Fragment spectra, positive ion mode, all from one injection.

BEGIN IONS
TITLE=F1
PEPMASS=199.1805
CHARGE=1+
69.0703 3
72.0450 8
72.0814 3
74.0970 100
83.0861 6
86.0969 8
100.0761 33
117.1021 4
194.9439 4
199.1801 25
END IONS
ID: C11H23N2O+; most likely C11H22N2O as [M+H]+. No structure assigned. Retention time: 3.1 min.
Chance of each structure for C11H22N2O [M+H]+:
- 3-cyclohexyl-1,1-diethylurea, CCN(CC)C(=O)NC1CCCCC1, p=20%
- other, p=80%
Annotated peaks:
- 72.0450 C3H6NO+
- 74.0970 C4H12N+
- 83.0861 C6H11+
- 86.0969 C5H12N+
- 100.0761 C5H10NO+
- 199.1801 precursor

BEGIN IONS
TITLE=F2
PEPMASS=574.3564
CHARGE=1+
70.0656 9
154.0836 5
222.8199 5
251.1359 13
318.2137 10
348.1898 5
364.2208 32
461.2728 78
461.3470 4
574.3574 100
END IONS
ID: C28H49N5NaO6+; most likely C28H49N5O6 as [M+Na]+. No structure assigned. Retention time: 3.0 min.
Chance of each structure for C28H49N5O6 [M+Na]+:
- CCC(C)C(N)C(=O)N1CCCC1C(=O)NC(C(=O)N1CCCC1C(=O)NC(C(=O)O)C(C)CC)C(C)CC (in silico), p=14%
- CC(C)CC(N)C(=O)N1CCCC1C(=O)NC(CC(C)C)C(=O)N1CCCC1C(=O)NC(CC(C)C)C(=O)O, p=7%
- other, p=79%
Annotated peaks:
- 70.0656 C4H8N+
- 154.0836 C6H13NNaO2+
- 251.1359 C8H19N4O5+
- 318.2137 C13H28N5O4+
- 348.1898 C16H27N3NaO4+
- 461.2728 C22H38N4NaO5+
- 461.3470 C24H46N4NaO3+
- 574.3574 precursor

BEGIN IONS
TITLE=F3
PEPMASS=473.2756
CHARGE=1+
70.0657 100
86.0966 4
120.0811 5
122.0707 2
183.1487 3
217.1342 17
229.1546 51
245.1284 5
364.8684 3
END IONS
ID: Composition C25H37N4O5+; not identified further. Retention time: 2.4 min.
Annotated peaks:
- 70.0657 C4H8N+
- 86.0966 C5H12N+
- 120.0811 C8H10N+
- 217.1342 C13H17N2O+
- 229.1546 C11H21N2O3+
- 245.1284 C14H17N2O2+

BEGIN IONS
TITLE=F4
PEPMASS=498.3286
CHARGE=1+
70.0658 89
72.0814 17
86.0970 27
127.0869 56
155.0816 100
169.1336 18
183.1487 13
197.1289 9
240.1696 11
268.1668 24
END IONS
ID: C24H44N5O6+; most likely C24H43N5O6 as [M+H]+. No structure assigned. Class: Polypeptides. Retention time: 2.3 min.
Annotated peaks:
- 70.0658 C4H8N+
- 72.0814 C4H10N+
- 86.0970 C5H12N+
- 127.0869 C6H11N2O+
- 155.0816 C7H11N2O2+
- 169.1336 C9H17N2O+
- 183.1487 C10H19N2O+
- 197.1289 C10H17N2O2+
- 268.1668 C13H22N3O3+

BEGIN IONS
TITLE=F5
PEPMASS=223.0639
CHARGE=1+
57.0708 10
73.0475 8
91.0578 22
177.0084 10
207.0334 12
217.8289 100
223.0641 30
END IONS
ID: Unknown. Retention time: 3.3 min.

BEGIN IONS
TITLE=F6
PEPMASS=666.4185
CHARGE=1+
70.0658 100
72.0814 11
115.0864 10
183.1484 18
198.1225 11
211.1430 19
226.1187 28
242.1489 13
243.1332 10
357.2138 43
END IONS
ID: C32H56N7O8+; most likely C32H55N7O8 as [M+H]+. No structure assigned. Retention time: 2.7 min.
Annotated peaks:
- 70.0658 C4H8N+
- 72.0814 C4H10N+
- 115.0864 C5H11N2O+
- 198.1225 C7H14N6O+•
- 211.1430 C9H17N5O+•
- 226.1187 C10H16N3O3+
- 242.1489 C9H18N6O2+•
- 357.2138 C16H29N4O5+

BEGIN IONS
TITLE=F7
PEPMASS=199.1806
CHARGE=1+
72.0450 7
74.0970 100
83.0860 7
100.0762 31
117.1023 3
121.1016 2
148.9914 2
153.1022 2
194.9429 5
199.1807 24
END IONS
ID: C11H23N2O+; most likely C11H22N2O as [M+H]+. No structure assigned. Retention time: 3.5 min.
Chance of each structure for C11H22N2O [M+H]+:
- 3-cyclohexyl-1,1-diethylurea, CCN(CC)C(=O)NC1CCCCC1, p=20%
- other, p=80%
Annotated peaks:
- 72.0450 C3H6NO+
- 74.0970 C4H12N+
- 83.0860 C6H11+
- 100.0762 C5H10NO+
- 199.1807 precursor

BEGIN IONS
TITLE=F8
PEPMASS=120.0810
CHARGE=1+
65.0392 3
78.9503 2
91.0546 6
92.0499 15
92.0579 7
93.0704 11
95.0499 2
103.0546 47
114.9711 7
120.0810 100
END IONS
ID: Composition C8H10N+; not identified further. Retention time: 2.2 min.
Annotated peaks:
- 65.0392 C5H5+
- 91.0546 C7H7+
- 92.0499 C6H6N+
- 93.0704 C7H9+
- 103.0546 C8H7+
- 120.0810 precursor

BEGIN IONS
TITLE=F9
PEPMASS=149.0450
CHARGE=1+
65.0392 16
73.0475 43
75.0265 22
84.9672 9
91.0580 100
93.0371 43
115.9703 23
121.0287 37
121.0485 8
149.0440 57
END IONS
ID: No confident match or formula. Retention time: 2.2 min.

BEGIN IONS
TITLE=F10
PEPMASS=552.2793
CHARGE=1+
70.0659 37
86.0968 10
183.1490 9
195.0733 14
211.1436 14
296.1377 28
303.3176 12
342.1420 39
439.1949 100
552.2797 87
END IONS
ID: C27H39N5NaO6+; most likely C27H39N5O6 as [M+Na]+. No structure assigned. Retention time: 2.7 min.
Chance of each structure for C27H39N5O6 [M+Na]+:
- CCC(C)C(NC(=O)C1CCCN1C(=O)C(Cc1ccccc1)NC(=O)CNC(=O)C1CCCN1)C(=O)O (in silico), p=7%
- CCC(C)C(NC(=O)C1CCCN1C(=O)C(Cc1ccccc1)NC(=O)C1CCCN1C(=O)CN)C(=O)O, p=4%
- CC(C)CC(NC(=O)C1CCCN1C(=O)C(Cc1ccccc1)NC(=O)CNC(=O)C1CCCN1)C(=O)O (in silico), p=3%
- other, p=86%
Annotated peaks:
- 70.0659 C4H8N+
- 86.0968 C5H12N+
- 183.1490 C10H19N2O+
- 195.0733 C4H11N4O5+
- 211.1436 C11H19N2O2+
- 296.1377 C15H19N3NaO2+
- 439.1949 C21H28N4NaO5+
- 552.2797 precursor

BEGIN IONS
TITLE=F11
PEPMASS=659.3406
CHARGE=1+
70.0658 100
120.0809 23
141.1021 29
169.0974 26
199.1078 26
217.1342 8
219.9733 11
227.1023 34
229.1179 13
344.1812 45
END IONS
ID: C32H47N6O9+; most likely C32H46N6O9 as [M+H]+. No structure assigned. Retention time: 2.5 min.
Chance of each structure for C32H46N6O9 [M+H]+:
- CC(N)C(=O)N1CCCC1C(=O)NC(Cc1ccccc1)C(=O)N1CCCC1C(=O)NC(CCC(=O)O)C(=O)NC(C(=O)O)C(C)C (in silico), p=24%
- other, p=76%
Annotated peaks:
- 70.0658 C4H8N+
- 120.0809 C8H10N+
- 141.1021 C7H13N2O+
- 169.0974 C8H13N2O2+
- 199.1078 C9H15N2O3+
- 217.1342 C13H17N2O+
- 227.1023 C10H15N2O4+
- 229.1179 C10H17N2O4+

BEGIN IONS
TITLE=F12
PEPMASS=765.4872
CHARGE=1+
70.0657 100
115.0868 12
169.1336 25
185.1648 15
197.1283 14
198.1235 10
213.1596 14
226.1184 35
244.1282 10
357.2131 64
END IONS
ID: C37H65N8O9+; most likely C37H64N8O9 as [M+H]+. No structure assigned. Retention time: 2.8 min.
Annotated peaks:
- 70.0657 C4H8N+
- 115.0868 C5H11N2O+
- 169.1336 C9H17N2O+
- 185.1648 C10H21N2O+
- 197.1283 C10H17N2O2+
- 198.1235 C9H16N3O2+
- 213.1596 C11H21N2O2+
- 226.1184 C10H16N3O3+

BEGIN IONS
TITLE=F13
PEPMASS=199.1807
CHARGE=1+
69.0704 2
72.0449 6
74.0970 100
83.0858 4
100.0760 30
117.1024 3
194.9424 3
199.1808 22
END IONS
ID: C11H23N2O+; most likely C11H22N2O as [M+H]+. No structure assigned. Retention time: 3.7 min.
Chance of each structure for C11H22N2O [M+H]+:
- 3-cyclohexyl-1,1-diethylurea, CCN(CC)C(=O)NC1CCCCC1, p=20%
- other, p=80%
Annotated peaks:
- 72.0449 C3H6NO+
- 74.0970 C4H12N+
- 100.0760 C5H10NO+
- 199.1808 precursor

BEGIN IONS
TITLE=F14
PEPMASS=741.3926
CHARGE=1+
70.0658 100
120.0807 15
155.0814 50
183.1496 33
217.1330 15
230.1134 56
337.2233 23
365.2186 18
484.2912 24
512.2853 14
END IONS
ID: C36H53N8O9+; most likely C36H52N8O9 as [M+H]+. No structure assigned. Retention time: 2.4 min.
Chance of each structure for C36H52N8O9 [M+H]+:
- CCC(C)C(NC(=O)C1CCCN1C(=O)CNC(=O)C1CCCN1C(=O)C(N)Cc1ccccc1)C(=O)N1CCCC1C(=O)NC(CC(N)=O)C(=O)O, p=39%
- other, p=61%
Annotated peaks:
- 70.0658 C4H8N+
- 120.0807 C8H10N+
- 155.0814 C7H11N2O2+
- 183.1496 C10H19N2O+
- 217.1330 C13H17N2O+
- 230.1134 C9H16N3O4+

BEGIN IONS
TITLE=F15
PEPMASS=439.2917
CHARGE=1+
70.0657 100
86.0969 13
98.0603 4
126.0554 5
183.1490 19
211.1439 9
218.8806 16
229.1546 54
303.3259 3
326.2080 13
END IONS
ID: C22H39N4O5+; most likely C22H38N4O5 as [M+H]+. No structure assigned. Retention time: 2.1 min.
Chance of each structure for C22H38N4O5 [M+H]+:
- CC(C)CC(N)C(=O)N1CCCC1C(=O)N1CCCC1C(=O)NC(CC(C)C)C(=O)O, p=4%
- CCC(C)C(NC(=O)C1CCCN1C(=O)C1CCCN1C(=O)C(N)CC(C)C)C(=O)O (in silico), p=4%
- CCC(C)C(N)C(=O)N1CCCC1C(=O)N1CCCC1C(=O)NC(C(=O)O)C(C)CC (in silico), p=3%
- CCC(C)C(N)C(=O)N1CCCC1C(=O)N1CCCC1C(=O)NC(CC(C)C)C(=O)O (in silico), p=3%
- other, p=86%
Annotated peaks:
- 70.0657 C4H8N+
- 86.0969 C5H12N+
- 98.0603 C5H8NO+
- 126.0554 C6H8NO2+
- 183.1490 C10H19N2O+
- 211.1439 C11H19N2O2+
- 229.1546 C11H21N2O3+
- 326.2080 C16H28N3O4+

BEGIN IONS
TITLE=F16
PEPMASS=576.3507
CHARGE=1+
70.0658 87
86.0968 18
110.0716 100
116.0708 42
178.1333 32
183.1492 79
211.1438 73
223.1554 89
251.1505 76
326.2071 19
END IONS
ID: C28H46N7O6+; most likely C28H45N7O6 as [M+H]+. No structure assigned. Retention time: 2.1 min.
Chance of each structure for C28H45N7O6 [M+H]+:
- CC(C)CC(NC(=O)C1CCCN1C(=O)C(CC(C)C)NC(=O)C(N)Cc1cnc[nH]1)C(=O)N1CCCC1C(=O)O, p=30%
- CC(C)CC(N)C(=O)NC(Cc1cnc[nH]1)C(=O)N1CCCC1C(=O)NC(CC(C)C)C(=O)N1CCCC1C(=O)O (in silico), p=4%
- other, p=66%
Annotated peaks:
- 70.0658 C4H8N+
- 86.0968 C5H12N+
- 110.0716 C5H8N3+
- 116.0708 C5H10NO2+
- 178.1333 C10H16N3+
- 183.1492 C10H19N2O+
- 211.1438 C11H19N2O2+
- 223.1554 C11H19N4O+
- 251.1505 C12H19N4O2+

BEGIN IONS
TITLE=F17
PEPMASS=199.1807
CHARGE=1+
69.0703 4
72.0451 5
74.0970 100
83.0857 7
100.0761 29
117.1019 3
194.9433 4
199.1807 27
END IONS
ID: C11H23N2O+; most likely C11H22N2O as [M+H]+. No structure assigned. Retention time: 3.4 min.
Chance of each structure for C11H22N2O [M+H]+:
- 3-cyclohexyl-1,1-diethylurea, CCN(CC)C(=O)NC1CCCCC1, p=20%
- other, p=80%
Annotated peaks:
- 72.0451 C3H6NO+
- 74.0970 C4H12N+
- 83.0857 C6H11+
- 100.0761 C5H10NO+
- 199.1807 precursor

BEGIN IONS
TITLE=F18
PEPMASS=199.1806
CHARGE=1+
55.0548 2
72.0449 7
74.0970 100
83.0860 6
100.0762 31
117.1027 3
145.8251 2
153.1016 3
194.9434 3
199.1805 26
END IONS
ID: C11H23N2O+; most likely C11H22N2O as [M+H]+. No structure assigned. Retention time: 3.3 min.
Chance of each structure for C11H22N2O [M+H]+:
- 3-cyclohexyl-1,1-diethylurea, CCN(CC)C(=O)NC1CCCCC1, p=20%
- other, p=80%
Annotated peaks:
- 72.0449 C3H6NO+
- 74.0970 C4H12N+
- 83.0860 C6H11+
- 100.0762 C5H10NO+
- 199.1805 precursor

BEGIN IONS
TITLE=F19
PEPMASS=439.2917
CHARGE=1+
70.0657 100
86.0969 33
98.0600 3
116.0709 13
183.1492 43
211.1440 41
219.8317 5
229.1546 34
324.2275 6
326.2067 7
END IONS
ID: C22H39N4O5+; most likely C22H38N4O5 as [M+H]+. No structure assigned. Retention time: 2.2 min.
Chance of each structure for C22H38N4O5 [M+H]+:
- CC(C)CC(N)C(=O)N1CCCC1C(=O)N1CCCC1C(=O)NC(CC(C)C)C(=O)O, p=4%
- CCC(C)C(NC(=O)C1CCCN1C(=O)C1CCCN1C(=O)C(N)CC(C)C)C(=O)O (in silico), p=4%
- CCC(C)C(N)C(=O)N1CCCC1C(=O)N1CCCC1C(=O)NC(C(=O)O)C(C)CC (in silico), p=3%
- CCC(C)C(N)C(=O)N1CCCC1C(=O)N1CCCC1C(=O)NC(CC(C)C)C(=O)O (in silico), p=3%
- other, p=86%
Annotated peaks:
- 70.0657 C4H8N+
- 86.0969 C5H12N+
- 116.0709 C5H10NO2+
- 183.1492 C10H19N2O+
- 211.1440 C11H19N2O2+
- 229.1546 C11H21N2O3+

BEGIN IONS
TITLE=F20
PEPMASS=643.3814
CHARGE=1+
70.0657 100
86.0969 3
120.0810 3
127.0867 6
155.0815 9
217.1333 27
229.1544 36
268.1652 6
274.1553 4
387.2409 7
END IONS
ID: C33H51N6O7+; most likely C33H50N6O7 as [M+H]+. No structure assigned. Retention time: 3.1 min.
Annotated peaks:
- 70.0657 C4H8N+
- 127.0867 C6H11N2O+
- 155.0815 C7H11N2O2+
- 217.1333 C13H17N2O+
- 229.1544 C11H21N2O3+
- 268.1652 C13H22N3O3+

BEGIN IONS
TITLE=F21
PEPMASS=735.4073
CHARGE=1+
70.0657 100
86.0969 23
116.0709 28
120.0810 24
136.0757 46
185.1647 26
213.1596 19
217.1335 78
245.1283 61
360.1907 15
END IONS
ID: C39H55N6O8+; most likely C39H54N6O8 as [M+H]+. No structure assigned. Retention time: 3.0 min.
Chance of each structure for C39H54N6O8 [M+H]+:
- CC(C)CC(N)C(=O)NC(C(=O)NC(Cc1ccc(O)cc1)C(=O)N1CCCC1C(=O)NC(Cc1ccccc1)C(=O)N1CCCC1C(=O)O)C(C)C, p=51%
- other, p=49%
Annotated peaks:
- 70.0657 C4H8N+
- 86.0969 C5H12N+
- 116.0709 C5H10NO2+
- 120.0810 C8H10N+
- 136.0757 C8H10NO+
- 185.1647 C10H21N2O+
- 213.1596 C11H21N2O2+
- 217.1335 C13H17N2O+
- 245.1283 C14H17N2O2+

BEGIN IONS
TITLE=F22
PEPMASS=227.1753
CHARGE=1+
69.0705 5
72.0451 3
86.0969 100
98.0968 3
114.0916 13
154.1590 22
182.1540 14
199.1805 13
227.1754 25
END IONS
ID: Composition C12H23N2O2+; not identified further. Retention time: 2.9 min.
Annotated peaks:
- 69.0705 C5H9+
- 86.0969 C5H12N+
- 114.0916 C6H12NO+
- 154.1590 C10H20N+
- 182.1540 C11H20NO+
- 199.1805 C11H23N2O+
- 227.1754 precursor

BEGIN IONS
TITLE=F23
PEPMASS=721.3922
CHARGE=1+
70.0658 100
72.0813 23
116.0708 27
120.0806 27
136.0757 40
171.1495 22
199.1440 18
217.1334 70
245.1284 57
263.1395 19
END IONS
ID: C38H53N6O8+; most likely C38H52N6O8 as [M+H]+. No structure assigned. Retention time: 2.9 min.
Annotated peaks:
- 70.0658 C4H8N+
- 72.0813 C4H10N+
- 116.0708 C5H10NO2+
- 120.0806 C8H10N+
- 136.0757 C8H10NO+
- 171.1495 C9H19N2O+
- 199.1440 C10H19N2O2+
- 217.1334 C13H17N2O+
- 245.1284 C14H17N2O2+
- 263.1395 C14H19N2O3+

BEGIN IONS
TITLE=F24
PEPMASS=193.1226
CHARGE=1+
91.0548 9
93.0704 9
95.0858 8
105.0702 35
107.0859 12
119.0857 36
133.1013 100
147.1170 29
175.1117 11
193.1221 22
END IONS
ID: Composition C12H17O2+; not identified further. Retention time: 3.6 min.
Annotated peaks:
- 91.0548 C7H7+
- 93.0704 C7H9+
- 95.0858 C7H11+
- 105.0702 C8H9+
- 107.0859 C8H11+
- 119.0857 C9H11+
- 133.1013 C10H13+
- 147.1170 C11H15+
- 175.1117 C12H15O+
- 193.1221 precursor

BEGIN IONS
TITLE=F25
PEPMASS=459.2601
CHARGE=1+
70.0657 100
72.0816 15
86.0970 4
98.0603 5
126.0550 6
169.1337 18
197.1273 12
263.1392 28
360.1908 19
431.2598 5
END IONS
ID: C24H35N4O5+; most likely C24H34N4O5 as [M+H]+. No structure assigned. Retention time: 2.3 min.
Chance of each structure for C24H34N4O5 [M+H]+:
- CC(C)C(N)C(=O)N1CCCC1C(=O)N1CCCC1C(=O)NC(Cc1ccccc1)C(=O)O (in silico), p=22%
- other, p=78%
Annotated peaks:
- 70.0657 C4H8N+
- 72.0816 C4H10N+
- 98.0603 C5H8NO+
- 126.0550 C6H8NO2+
- 169.1337 C9H17N2O+
- 263.1392 C14H19N2O3+

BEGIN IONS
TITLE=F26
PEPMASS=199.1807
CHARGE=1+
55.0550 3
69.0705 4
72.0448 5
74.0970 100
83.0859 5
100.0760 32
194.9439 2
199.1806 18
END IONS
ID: C11H23N2O+; most likely C11H22N2O as [M+H]+. No structure assigned. Retention time: 3.6 min.
Chance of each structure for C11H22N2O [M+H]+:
- 3-cyclohexyl-1,1-diethylurea, CCN(CC)C(=O)NC1CCCCC1, p=20%
- other, p=80%
Annotated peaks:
- 69.0705 C5H9+
- 72.0448 C3H6NO+
- 74.0970 C4H12N+
- 83.0859 C6H11+
- 100.0760 C5H10NO+
- 199.1806 precursor

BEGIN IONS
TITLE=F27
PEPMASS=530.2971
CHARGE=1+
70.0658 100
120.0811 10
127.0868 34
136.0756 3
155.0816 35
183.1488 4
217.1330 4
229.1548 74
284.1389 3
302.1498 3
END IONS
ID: Composition C27H40N5O6+; not identified further. Class: Polypeptides. Retention time: 2.7 min.
Annotated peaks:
- 70.0658 C4H8N+
- 120.0811 C8H10N+
- 127.0868 C6H11N2O+
- 155.0816 C7H11N2O2+
- 229.1548 C11H21N2O3+

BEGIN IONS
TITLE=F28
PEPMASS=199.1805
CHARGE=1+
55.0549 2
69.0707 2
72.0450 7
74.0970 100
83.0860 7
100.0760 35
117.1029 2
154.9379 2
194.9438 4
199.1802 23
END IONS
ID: C11H23N2O+; most likely C11H22N2O as [M+H]+. No structure assigned. Class: Organic carbonic acids and derivatives. Retention time: 3.2 min.
Chance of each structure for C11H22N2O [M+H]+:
- 3-cyclohexyl-1,1-diethylurea, CCN(CC)C(=O)NC1CCCCC1, p=20%
- other, p=80%
Annotated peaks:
- 72.0450 C3H6NO+
- 74.0970 C4H12N+
- 83.0860 C6H11+
- 100.0760 C5H10NO+
- 199.1802 precursor

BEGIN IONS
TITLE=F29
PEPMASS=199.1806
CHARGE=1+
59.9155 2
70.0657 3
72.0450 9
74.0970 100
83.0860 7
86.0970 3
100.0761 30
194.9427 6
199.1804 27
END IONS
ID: C11H23N2O+; most likely C11H22N2O as [M+H]+. No structure assigned. Retention time: 2.3 min.
Chance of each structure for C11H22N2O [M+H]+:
- 3-cyclohexyl-1,1-diethylurea, CCN(CC)C(=O)NC1CCCCC1, p=20%
- other, p=80%
Annotated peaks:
- 72.0450 C3H6NO+
- 74.0970 C4H12N+
- 83.0860 C6H11+
- 100.0761 C5H10NO+
- 199.1804 precursor

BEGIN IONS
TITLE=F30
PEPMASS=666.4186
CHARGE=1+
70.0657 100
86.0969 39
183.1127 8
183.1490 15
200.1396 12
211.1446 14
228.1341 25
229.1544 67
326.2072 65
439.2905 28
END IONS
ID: C32H56N7O8+; most likely C32H55N7O8 as [M+H]+. No structure assigned. Class: Polypeptides. Retention time: 3.0 min.
Annotated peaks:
- 70.0657 C4H8N+
- 86.0969 C5H12N+
- 183.1127 C9H15N2O2+
- 183.1490 C10H19N2O+
- 200.1396 C9H18N3O2+
- 211.1446 C11H19N2O2+
- 228.1341 C10H18N3O3+
- 229.1544 C11H21N2O3+
- 326.2072 C16H28N3O4+

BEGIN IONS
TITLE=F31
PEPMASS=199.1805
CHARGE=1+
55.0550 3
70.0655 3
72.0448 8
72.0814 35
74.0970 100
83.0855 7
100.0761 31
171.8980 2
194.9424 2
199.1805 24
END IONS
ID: Composition C11H23N2O+; not identified further. May be an in-source fragment. Retention time: 2.8 min.
Annotated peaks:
- 72.0448 C3H6NO+
- 72.0814 C4H10N+
- 74.0970 C4H12N+
- 83.0855 C6H11+
- 100.0761 C5H10NO+
- 199.1805 precursor

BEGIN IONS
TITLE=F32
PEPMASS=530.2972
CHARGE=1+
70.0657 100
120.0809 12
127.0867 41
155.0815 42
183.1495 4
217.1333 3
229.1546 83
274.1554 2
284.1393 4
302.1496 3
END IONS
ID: C27H40N5O6+; most likely C27H39N5O6 as [M+H]+. No structure assigned. Class: Polypeptides. Retention time: 2.6 min.
Chance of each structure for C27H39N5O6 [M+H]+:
- CCC(C)C(NC(=O)C1CCCN1C(=O)C(Cc1ccccc1)NC(=O)C1CCCN1C(=O)CN)C(=O)O, p=49%
- CC(C)CC(NC(=O)C1CCCN1C(=O)C(Cc1ccccc1)NC(=O)C1CCCN1C(=O)CN)C(=O)O, p=21%
- other, p=30%
Annotated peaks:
- 70.0657 C4H8N+
- 120.0809 C8H10N+
- 127.0867 C6H11N2O+
- 155.0815 C7H11N2O2+
- 183.1495 C10H19N2O+
- 229.1546 C11H21N2O3+
- 284.1393 C16H18N3O2+

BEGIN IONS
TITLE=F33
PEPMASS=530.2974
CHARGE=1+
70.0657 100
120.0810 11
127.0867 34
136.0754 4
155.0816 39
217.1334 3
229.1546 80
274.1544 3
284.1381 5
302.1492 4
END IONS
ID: C27H40N5O6+; most likely C27H39N5O6 as [M+H]+. No structure assigned. Retention time: 2.8 min.
Chance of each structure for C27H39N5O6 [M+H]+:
- CCC(C)C(NC(=O)C1CCCN1C(=O)C(Cc1ccccc1)NC(=O)C1CCCN1C(=O)CN)C(=O)O, p=49%
- CC(C)CC(NC(=O)C1CCCN1C(=O)C(Cc1ccccc1)NC(=O)C1CCCN1C(=O)CN)C(=O)O, p=21%
- other, p=30%
Annotated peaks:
- 70.0657 C4H8N+
- 120.0810 C8H10N+
- 127.0867 C6H11N2O+
- 155.0816 C7H11N2O2+
- 229.1546 C11H21N2O3+

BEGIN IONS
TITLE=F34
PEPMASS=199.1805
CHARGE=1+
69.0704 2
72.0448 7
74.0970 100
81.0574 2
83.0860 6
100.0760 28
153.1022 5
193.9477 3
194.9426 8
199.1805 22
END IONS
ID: C11H23N2O+; most likely C11H22N2O as [M+H]+. No structure assigned. Class: Organic carbonic acids and derivatives. Retention time: 2.1 min.
Chance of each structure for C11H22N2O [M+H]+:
- 3-cyclohexyl-1,1-diethylurea, CCN(CC)C(=O)NC1CCCCC1, p=20%
- other, p=80%
Annotated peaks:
- 72.0448 C3H6NO+
- 74.0970 C4H12N+
- 83.0860 C6H11+
- 100.0760 C5H10NO+
- 199.1805 precursor

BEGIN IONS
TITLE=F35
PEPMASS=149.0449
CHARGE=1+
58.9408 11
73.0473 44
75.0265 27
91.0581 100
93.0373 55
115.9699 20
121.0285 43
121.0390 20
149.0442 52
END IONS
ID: No confident match or formula. Retention time: 2.3 min.

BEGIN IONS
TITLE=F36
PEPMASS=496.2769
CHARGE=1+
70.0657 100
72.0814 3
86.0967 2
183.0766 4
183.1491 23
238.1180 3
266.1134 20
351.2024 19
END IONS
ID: C23H38N5O7+; most likely C23H37N5O7 as [M+H]+. No structure assigned. Class: Polypeptides. Retention time: 2.4 min.
Chance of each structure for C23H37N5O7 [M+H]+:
- CCC(C)C(NC(=O)C1CCCN1C(=O)CNC(=O)C1CCC(=O)N1)C(=O)NC(C(=O)O)C(C)C (in silico), p=8%
- CC(C)CC(NC(=O)C1CCCN1C(=O)CNC(=O)C1CCC(=O)N1)C(=O)NC(C(=O)O)C(C)C (in silico), p=6%
- other, p=86%
Annotated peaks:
- 70.0657 C4H8N+
- 183.0766 C8H11N2O3+
- 183.1491 C10H19N2O+
- 266.1134 C12H16N3O4+
- 351.2024 C17H27N4O4+

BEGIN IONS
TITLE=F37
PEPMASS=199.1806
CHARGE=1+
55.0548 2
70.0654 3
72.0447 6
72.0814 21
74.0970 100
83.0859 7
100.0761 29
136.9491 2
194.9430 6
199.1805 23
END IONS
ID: C11H23N2O+; most likely C11H22N2O as [M+H]+. No structure assigned. Retention time: 2.4 min.
Chance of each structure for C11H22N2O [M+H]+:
- 3-cyclohexyl-1,1-diethylurea, CCN(CC)C(=O)NC1CCCCC1, p=41%
- other, p=59%
Annotated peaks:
- 72.0447 C3H6NO+
- 72.0814 C4H10N+
- 74.0970 C4H12N+
- 83.0859 C6H11+
- 100.0761 C5H10NO+
- 199.1805 precursor

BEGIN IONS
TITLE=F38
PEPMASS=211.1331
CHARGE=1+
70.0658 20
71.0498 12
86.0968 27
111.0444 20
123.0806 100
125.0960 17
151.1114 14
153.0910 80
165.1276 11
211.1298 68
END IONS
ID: Unassigned. Retention time: 3.4 min.

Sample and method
Organisms in the study include: Botrytis cinerea, Bacillus subtilis
Acquired on: Q Exactive HF
Preparation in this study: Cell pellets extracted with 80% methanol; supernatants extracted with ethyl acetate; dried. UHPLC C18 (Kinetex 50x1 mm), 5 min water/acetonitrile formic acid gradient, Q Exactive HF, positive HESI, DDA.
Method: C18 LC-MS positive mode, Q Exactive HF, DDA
Data set: Botrytis-Bacillus - Interaction
Accession: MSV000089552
